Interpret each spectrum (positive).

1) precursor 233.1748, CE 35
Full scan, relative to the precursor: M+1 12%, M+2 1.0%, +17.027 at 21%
(56.0220,69), (57.0338,999) [C3H5O+ (loss of C9H20O3)], (59.0495,322) [C3H7O+ (loss of C9H18O3)], (115.0758,112) [C6H11O2+ (loss of C6H14O2)], (117.9219,69), (143.8519,62), (154.0376,67), (208.1353,61), (226.0786,68)
Call: The ion is C12H25O4+. RT = 756 s.
Possible structures (probability): C=CCOCC(C)OCC(C)OCC(C)O as [M+H]+ 5% | Tetrapropylene glycol, CC(O)COC(C)COC(C)COC(C)CO as [M+H-H2O]+ 5% | none of these 90%

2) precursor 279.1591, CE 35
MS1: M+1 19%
(57.0702,188) [C4H9+], (59.0495,317) [C3H7O+], (71.0859,110) [C5H11+], (85.1014,54) [C6H13+ (loss of C10H10O4)], (103.0758,190) [C5H11O2+ (loss of C11H12O2)], (104.0789,39), (121.0287,59) [C7H5O2+ (loss of C9H18O2)], (149.0238,999) [C8H5O3+ (loss of C8H18O)], (201.0470,53), (219.0578,93)
Call: Level 4: C16H22O4 | [M+H]+. RT = 757 s

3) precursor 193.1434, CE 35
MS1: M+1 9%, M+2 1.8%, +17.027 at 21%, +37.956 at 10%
(57.0338,47) [C3H5O+ (loss of C6H16O3)], (59.0495,999) [C3H7O+ (loss of C6H14O3)], (70.8908,32), (141.0444,33)
Call: The ion is C9H21O4+. RT = 757 s.
Possible structures for C9H20O4 [M+H]+ (probability): 2-[2-(2-hydroxypropoxy)propoxy]propan-1-ol, CC(O)COC(C)COC(C)CO 30% | 3-[3-(3-hydroxypropoxy)propoxy]propan-1-ol, OCCCOCCCOCCCO 10% | CC(CO)OCCCOCCCO (in silico) 3% | none of these 57%

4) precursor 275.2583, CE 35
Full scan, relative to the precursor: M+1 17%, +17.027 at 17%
(57.0702,313) [C4H9+], (59.0495,999) [C3H7O+], (69.0702,65) [C5H9+], (71.0859,682) [C5H11+], (85.1016,525) [C6H13+ (loss of C10H22O3)], (117.0913,69) [C6H13O2+ (loss of C10H22O)]
Call: Ion C16H35O3+, likely [M+H]+ of C16H34O3; structure open. RT = 761 s.
Possible structures for C16H34O3 [M+H]+ (probability): 1-(1-decoxypropan-2-yloxy)propan-2-ol, CCCCCCCCCCOCC(C)OCC(C)O 11% | CC(C)CCCC(C)CCOCC(C)OCC(C)O (in silico) 8% | none of these 81%

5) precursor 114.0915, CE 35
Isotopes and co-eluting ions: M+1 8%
(67.0547,21) [C5H7+ (loss of CH5NO)], (68.0497,15) [C4H6N+ (loss of C2H6O)], (69.0703,108) [C5H9+ (loss of CH3NO)], (72.0810,13) [C4H10N+ (loss of C2H2O)], (79.0547,127) [C6H7+ (loss of H2O + NH3)], (86.0967,11) [C5H12N+ (loss of CO)], (95.0495,15), (96.0813,77) [C6H10N+ (loss of H2O)], (97.0653,25) [C6H9O+ (loss of NH3)], (114.0919,999) [precursor]
Call: The ion is C6H12NO+. RT = 759 s

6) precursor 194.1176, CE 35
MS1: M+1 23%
(58.0655,250) [C3H8N+ (loss of C8H8O2)], (58.9784,105), (59.0493,370) [C3H7O+ (loss of C8H9NO)], (71.9768,117), (107.0494,375) [C7H7O+ (loss of C4H9NO)], (135.0446,999) [C8H7O2+ (loss of C3H9N)], (165.9400,126), (173.1228,120), (181.1478,116), (194.1181,547) [precursor]
Call: The ion is C11H16NO2+. RT = 761 s.
Possible structures for C11H16NO2 [M]+ (probability): (4-carboxyphenyl)methyl-trimethylazanium, C[N+](C)(C)Cc1ccc(C(=O)O)cc1 33% | none of these 67%

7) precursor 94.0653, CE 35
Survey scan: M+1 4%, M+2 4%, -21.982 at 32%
(53.0389,46) [C4H5+ (loss of C2H3N)], (68.0821,37), (73.0952,39), (79.0418,43) [C5H5N+•], (94.0656,999) [precursor]
Call: The ion is C6H8N+. RT = 759 s

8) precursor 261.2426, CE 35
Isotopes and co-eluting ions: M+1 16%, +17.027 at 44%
(57.0702,304) [C4H9+], (59.0495,999) [C3H7O+], (71.0860,249) [C5H11+ (loss of C10H22O3)], (85.1015,188) [C6H13+ (loss of C9H20O3)], (103.0758,323) [C5H11O2+ (loss of C10H22O)], (112.8962,179)
Call: Ion C15H33O3+, likely [M+H]+ of C15H32O3; structure open. Likely class: Organooxygen compounds. RT = 761 s.
Possible structures for C15H32O3 [M+H]+ (probability): 1-[2-(2-methoxyethoxy)ethoxy]decane, CCCCCCCCCCOCCOCCOC 45% | none of these 55%

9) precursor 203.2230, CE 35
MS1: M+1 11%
(58.0654,113) [C3H8N+ (loss of C7H19N3)], (70.9293,37), (72.0811,57) [C4H10N+ (loss of C6H17N3)], (84.0812,382) [C5H10N+ (loss of C5H17N3)], (112.1125,999), (129.1391,517) [C7H17N2+ from *CCCCNCCCN], (180.1285,35), (203.2231,57) [precursor]
Call: Neutral formula C10H26N4 ([M+H]+); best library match Spermine, SMILES NCCCNCCCCNCCCN. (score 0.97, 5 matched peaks). RT = 757 s

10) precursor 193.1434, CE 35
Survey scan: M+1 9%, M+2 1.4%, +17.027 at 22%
(57.0336,42) [C3H5O+ (loss of C6H16O3)], (59.0495,999) [C3H7O+ (loss of C6H14O3)], (153.0045,33)
Call: The ion is C9H21O4+. RT = 762 s.
Possible structures for C9H20O4 [M+H]+ (probability): 2-[2-(2-hydroxypropoxy)propoxy]propan-1-ol, CC(O)COC(C)COC(C)CO 30% | 3-[3-(3-hydroxypropoxy)propoxy]propan-1-ol, OCCCOCCCOCCCO 10% | CC(CO)OCCCOCCCO (in silico) 3% | none of these 57%

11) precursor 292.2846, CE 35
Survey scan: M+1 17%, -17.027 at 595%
(57.0702,444) [C4H9+], (59.0495,999) [C3H7O+], (69.0702,33), (71.0859,460) [C5H11+], (85.1016,412) [C6H13+], (117.0915,134) [C6H13O2+ (loss of C10H25NO)], (135.1021,101) [C6H15O3+ (loss of C10H23N)]
Call: Ion C16H38NO3+, likely [M+NH4]+ of C16H34O3; structure open. RT = 762 s

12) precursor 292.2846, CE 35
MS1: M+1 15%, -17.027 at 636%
(57.0702,343) [C4H9+], (59.0495,999) [C3H7O+], (69.0702,48) [C5H9+], (71.0859,778) [C5H11+], (85.1016,629) [C6H13+], (97.1015,32), (99.1172,37), (117.0915,280) [C6H13O2+ (loss of C10H25NO)], (135.1021,129) [C6H15O3+ (loss of C10H23N)], (141.1642,31)
Call: Ion C16H38NO3+, likely [M+NH4]+ of C16H34O3; structure open. RT = 757 s

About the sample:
Organism or sample type: Vibrio cholerae
MS platform: Thermo Fusion Orbitrap
Sample: method: hilic pos; strain: N16961 background; genotype: wild type; material: bacterial cells; sample source: Bacterial origin
Title: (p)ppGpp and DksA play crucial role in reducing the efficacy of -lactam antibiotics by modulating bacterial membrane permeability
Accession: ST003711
